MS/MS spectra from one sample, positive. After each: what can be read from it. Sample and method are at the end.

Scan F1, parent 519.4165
81.071 [49] / 95.085 [59] "C7H11+" / 107.087 [45] / 109.101 [85] "C8H13+" / 121.101 [63] /
123.115 [38] / 135.116 [56] / 147.117 [38] "C11H15+" / 149.130 [40] / 159.114 [62] /
161.132 [78] / 163.146 [43] / 173.131 [37] "C13H17+" / 189.163 [68] "C14H21+" / 201.163 [38] "C15H21+" /
215.177 [62] / 271.241 [100] "C20H31+" / 272.246 [72]
The ion is C31H55N2O4+. This ion alone may not settle the call. (p = 0.91). Retention time: 15.3 min.

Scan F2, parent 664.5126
81.070 [17] "C6H9+" / 93.070 [17] "C7H9+" / 107.085 [12] "C8H11+" / 109.102 [14] / 121.101 [17] /
147.117 [15] "C11H15+" / 149.133 [14] / 259.205 [19] "C18H27O+" / 261.223 [30] / 277.215 [20] "C18H29O2+" /
335.258 [100] "C21H35O3+" / 336.259 [13] / 337.278 [13] / 351.253 [19] "C21H35O4+" / 489.353 [66] "C28H50NaO5+" /
529.388 [75] / 595.469 [15] / 613.483 [45]
The ion is C37H71NNaO7+. This ion alone may not settle the call. (p = 0.95). Retention time: 15.4 min.

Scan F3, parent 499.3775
83.087 [8] / 107.049 [25] "C7H7O+" / 109.100 [8] "C8H13+" / 121.100 [9] / 125.097 [8] /
135.118 [10] / 147.116 [12] "C11H15+" / 149.132 [14] / 161.130 [11] / 163.149 [9] /
177.127 [100] "C12H17O+" / 178.131 [8] / 195.137 [14] "C12H19O2+" / 269.227 [12] / 271.240 [9] /
287.236 [16] "C20H31O+" / 305.245 [9] / 499.376 [67] "C32H51O4+ (precursor)"
The ion is C32H51O4+. (p = 0.94). Retention time: 15.5 min.

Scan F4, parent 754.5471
121.101 [3] / 135.117 [3] / 149.132 [2] / 205.195 [4] "C15H25+" / 223.207 [6] /
243.210 [3] / 261.221 [13] "C18H29O+" / 297.243 [47] "C21H31N+•" / 298.245 [5] / 335.259 [100] "C21H35O3+" /
336.261 [14] / 353.269 [5] "C21H37O4+" / 557.456 [16] "C36H61O4+" / 558.458 [2] / 575.467 [18] "C36H63O5+" /
576.470 [3]
The ion is best explained as C42H76NO10+. Retention time: 15.8 min.

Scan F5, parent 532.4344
95.086 [4] / 97.100 [5] / 109.101 [7] "C8H13+" / 111.117 [5] "C8H15+" / 119.048 [7] "C8H7O+" /
123.116 [4] / 125.132 [4] "C9H17+" / 137.133 [4] / 147.044 [100] "C9H7O2+" / 148.047 [6] /
165.055 [39] "C9H9O3+" / 177.056 [4] / 177.127 [2] / 333.351 [6] "C24H45+" / 350.351 [3] /
351.362 [52] "C24H47O+" / 352.363 [8] / 497.406 [2]
C33H58NO4+; most likely C33H54O4 as [M+NH4]+. No structure assigned. Class: Cinnamic acids and derivatives. (p = 0.94). Retention time: 15.9 min.

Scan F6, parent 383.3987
83.087 [3] / 95.085 [2] / 97.100 [6] "C7H13+" / 109.101 [2] / 111.117 [4] /
125.132 [2] / 135.117 [3] / 142.123 [2] / 198.185 [2] / 212.201 [2] /
240.233 [2] / 254.245 [3] / 282.281 [2] / 331.336 [6] / 349.347 [24] /
350.353 [3] / 366.373 [100] "C24H48NO+ (loss of NH3)" / 367.376 [17]
The ion is C24H51N2O+. (p = 0.98). Retention time: 15.9 min.

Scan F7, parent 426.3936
81.072 [5] / 83.085 [4] "C6H11+" / 95.085 [8] "C7H11+" / 109.099 [8] / 121.101 [4] /
129.090 [4] / 149.133 [7] / 163.150 [4] / 265.251 [4] / 331.336 [8] "C24H43+ (loss of C2H9NO3)" /
349.346 [100] "C24H45O+ (loss of C2H7NO2)" / 350.347 [11] / 366.371 [29] "C24H48NO+ (loss of C2H4O2)" / 367.358 [9] / 391.357 [11] "C26H47O2+ (loss of H2O + NH3)" /
407.373 [5] / 409.369 [100] / 410.373 [20]
The ion is C26H52NO3+. (p = 1.00). Retention time: 15.9 min.

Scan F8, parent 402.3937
83.087 [31] / 85.102 [14] "C6H13+" / 97.101 [82] "C7H13+" / 111.117 [63] "C8H15+" / 113.133 [8] "C8H17+" /
125.133 [38] "C9H17+" / 127.148 [9] "C9H19+" / 139.148 [22] "C10H19+" / 153.163 [18] "C11H21+" / 167.179 [13] "C12H23+" /
181.196 [12] / 195.210 [13] "C14H27+" / 209.226 [8] "C15H29+" / 223.241 [8] / 307.335 [14] "C22H43+ (loss of C2H9NO3)" /
325.346 [100] "C22H45O+ (loss of C2H7NO2)" / 326.350 [17] / 367.359 [9]
C24H52NO3+; most likely C24H48O3 as [M+NH4]+. No structure assigned. (p = 0.99). Retention time: 15.9 min.

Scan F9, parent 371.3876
71.085 [10] "C5H11+" / 81.071 [7] "C6H9+" / 83.086 [53] "C6H11+" / 85.101 [18] "C6H13+" / 95.085 [5] "C7H11+" /
97.101 [100] "C7H13+" / 98.105 [7] / 99.117 [16] "C7H15+" / 111.117 [87] "C8H15+" / 113.131 [5] "C8H17+" /
125.132 [33] "C9H17+" / 127.148 [9] "C9H19+" / 139.149 [15] "C10H19+" / 153.164 [11] "C11H21+" / 167.182 [6] /
181.194 [9] "C13H25+" / 352.366 [25] / 353.372 [17]
C24H51O2+; most likely C24H50O2 as [M+H]+. No structure assigned. Class: Fatty Acyls. (p = 0.95). Retention time: 16.0 min.
Candidates for C24H50O2 [M+H]+, with the chance of each: 1,24-Tetracosanediol, OCCCCCCCCCCCCCCCCCCCCCCCCO: 0.07; tetracosane-1,14-diol, CCCCCCCCCCC(O)CCCCCCCCCCCCCO: 0.06; tetracosane-1,15-diol, CCCCCCCCCC(O)CCCCCCCCCCCCCCO: 0.04; tetracosane-1,12-diol, CCCCCCCCCCCCC(O)CCCCCCCCCCCO: 0.04; tetracosane-1,19-diol, CCCCCC(O)CCCCCCCCCCCCCCCCCCO: 0.03; something else: 0.76

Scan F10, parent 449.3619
81.071 [12] / 95.087 [11] / 97.101 [21] "C7H13+" / 109.101 [24] "C8H13+" / 111.116 [16] "C8H15+" /
123.118 [14] / 127.039 [54] "C6H7O3+" / 137.058 [16] / 151.150 [7] / 153.054 [21] "C8H9O3+" /
165.056 [10] / 217.121 [14] "C14H17O2+" / 305.319 [8] "C22H41+" / 403.359 [7] / 413.343 [10] /
413.375 [13] / 431.352 [35] "C28H47O3+ (loss of H2O)" / 449.361 [100] "C28H49O4+ (precursor)"
The ion is C28H49O4+. (p = 0.96). Retention time: 16.0 min.

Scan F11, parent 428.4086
81.071 [30] "C6H9+" / 83.085 [37] "C6H11+" / 95.086 [41] "C7H11+" / 97.101 [99] "C7H13+" / 109.101 [47] "C8H13+" /
111.117 [83] "C8H15+" / 123.117 [45] / 125.132 [44] "C9H17+" / 137.132 [43] "C10H17+" / 139.147 [24] "C10H19+" /
151.148 [28] "C11H19+" / 153.164 [21] "C11H21+" / 165.163 [20] "C12H21+" / 167.180 [16] "C12H23+" / 333.351 [59] "C24H45+ (loss of C2H9NO3)" /
351.362 [100] "C24H47O+ (loss of C2H7NO2)" / 352.364 [18] / 393.373 [26] "C26H49O2+ (loss of H2O + NH3)"
C26H54NO3+; most likely C26H50O3 as [M+NH4]+. No structure assigned. (p = 0.99). Retention time: 16.1 min.

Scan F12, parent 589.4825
81.070 [10] "C6H9+" / 93.068 [7] / 95.087 [14] / 97.100 [8] / 107.087 [10] /
109.101 [10] "C8H13+" / 135.120 [8] / 151.147 [6] "C11H19+" / 159.114 [8] / 173.129 [7] /
243.210 [17] "C18H27+" / 261.224 [42] / 311.258 [55] "C19H35O3+" / 312.251 [6] / 335.257 [79] "C21H35O3+" /
336.261 [13] / 571.470 [42] "C37H63O4+ (loss of H2O)" / 589.483 [100] "C37H65O5+ (precursor)"
C37H65O5+; most likely C37H64O5 as [M+H]+. No structure assigned. Class: Glycerolipids. (p = 0.95). Retention time: 16.1 min.

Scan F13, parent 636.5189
109.100 [4] / 121.102 [5] / 123.116 [12] / 135.117 [4] / 141.056 [11] /
149.132 [8] / 163.149 [14] "C12H19+" / 223.132 [8] "C13H19O3+" / 229.195 [9] "C17H25+" / 247.205 [7] "C17H27O+" /
275.200 [4] / 291.268 [7] "C20H35O+" / 293.212 [80] "C21H27N+•" / 294.216 [8] / 309.277 [26] "C20H37O2+" /
327.289 [100] "C20H39O3+" / 328.293 [16] / 636.526 [4] "C38H70NO6+ (precursor)"
The ion is C38H70NO6+. (p = 0.98). Retention time: 16.1 min.

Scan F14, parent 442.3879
83.086 [54] "C6H11+" / 95.091 [30] / 97.101 [47] "C7H13+" / 109.100 [52] "C8H13+" / 111.116 [52] "C8H15+" /
123.119 [49] / 125.133 [67] "C9H17+" / 137.133 [100] "C10H17+" / 139.147 [36] / 149.132 [22] /
151.145 [29] / 153.165 [22] / 167.178 [22] / 205.195 [33] "C15H25+" / 223.239 [22] /
305.319 [34] "C22H41+" / 365.338 [28] / 407.431 [21]
C26H52NO4+; most likely C26H48O4 as [M+NH4]+. No structure assigned. (p = 0.93). Retention time: 16.3 min.

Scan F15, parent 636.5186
95.086 [10] "C7H11+" / 97.102 [8] "C7H13+" / 109.102 [8] / 121.103 [10] / 123.118 [16] /
141.056 [16] / 149.133 [10] / 163.149 [26] / 223.135 [12] "C16H17N+•" / 229.196 [13] /
275.201 [11] / 291.269 [14] / 293.213 [100] "C21H27N+•" / 294.217 [9] / 309.280 [18] /
327.292 [29] "C23H37N+•" / 601.485 [12] / 619.497 [21]
The ion is C38H70NO6+. (p = 0.98). Retention time: 16.5 min.

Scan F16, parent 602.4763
81.071 [13] / 93.070 [10] "C7H9+" / 107.087 [15] / 109.102 [19] / 121.104 [12] /
133.099 [12] / 145.104 [10] / 147.117 [15] "C11H15+" / 149.131 [15] / 159.119 [10] /
165.129 [19] / 175.148 [13] "C13H19+" / 215.178 [10] / 307.227 [100] "C19H31O3+" / 308.232 [10] /
335.260 [94] / 336.262 [12] / 567.438 [25] "C37H59O4+ (loss of H2O + NH3)"
Level 3: DG 16:3_18:3 | C37H60O5 | [M+NH4]+. Chain lengths come from the fragments; sn-positions and double-bond positions are open. Retention time: 16.7 min.

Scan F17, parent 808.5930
95.085 [6] "C7H11+" / 109.099 [6] / 173.131 [4] "C13H17+" / 259.210 [6] / 261.221 [21] "C18H29O+" /
277.254 [6] / 333.240 [6] / 335.258 [100] "C21H35O3+" / 336.263 [12] / 337.276 [15] "C24H35N+•" /
349.273 [8] "C22H37O3+" / 351.291 [90] "C25H37N+•" / 352.295 [11] / 353.303 [6] "C22H41O3+" / 611.503 [23] "C40H67O4+" /
612.510 [7] / 629.516 [70] "C43H67NO2+•" / 630.518 [19]
Precursor ion composition C46H82NO10+; no structure assigned. Retention time: 16.9 min.

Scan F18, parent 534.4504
83.086 [3] / 97.102 [9] "C7H13+" / 111.117 [5] "C8H15+" / 119.047 [3] / 125.130 [4] /
139.148 [3] / 147.045 [100] "C9H7O2+" / 148.050 [5] / 165.055 [45] "C9H9O3+" / 166.056 [2] /
167.180 [3] / 353.378 [22] "C24H49O+" / 354.384 [4]
C33H60NO4+; most likely C33H56O4 as [M+NH4]+. No structure assigned. (p = 0.96). Retention time: 16.9 min.

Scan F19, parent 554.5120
81.070 [6] "C6H9+" / 95.085 [10] "C7H11+" / 97.102 [10] "C7H13+" / 109.101 [11] "C8H13+" / 111.117 [7] "C8H15+" /
121.102 [10] / 157.053 [10] / 235.210 [6] / 253.219 [9] / 264.269 [11] "C18H34N+" /
272.256 [23] / 273.261 [7] / 282.278 [18] "C18H36NO+" / 300.286 [7] / 519.475 [18] "C34H63O3+ (loss of H2O + NH3)" /
536.504 [100] "C34H66NO3+ (loss of H2O)" / 537.512 [28] / 554.515 [78] "C34H68NO4+ (precursor)"
Ion formula probably C34H68NO4+. Class: Sphingolipids. (p = 0.59). Retention time: 17.0 min.

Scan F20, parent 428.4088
81.070 [3] / 95.086 [5] "C7H11+" / 97.100 [2] / 109.102 [5] / 123.118 [4] /
125.132 [3] / 137.136 [2] / 165.091 [48] / 267.268 [5] "C18H35O+" / 333.350 [3] /
351.362 [100] "C24H47O+ (loss of C2H7NO2)" / 352.367 [23] / 369.373 [6] "C24H49O2+ (loss of C2H5NO)" / 386.350 [5] / 393.409 [5] /
411.383 [36] "C26H51O3+ (loss of NH3)" / 412.384 [7]
The ion is C26H54NO3+. (p = 0.96). Retention time: 17.0 min.

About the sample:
Organism or sample type: Euphorbia hirta
Acquired on: Maxis II q-TOF
Preparation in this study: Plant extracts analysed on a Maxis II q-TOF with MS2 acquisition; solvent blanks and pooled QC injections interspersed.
Data set: Various plant parts
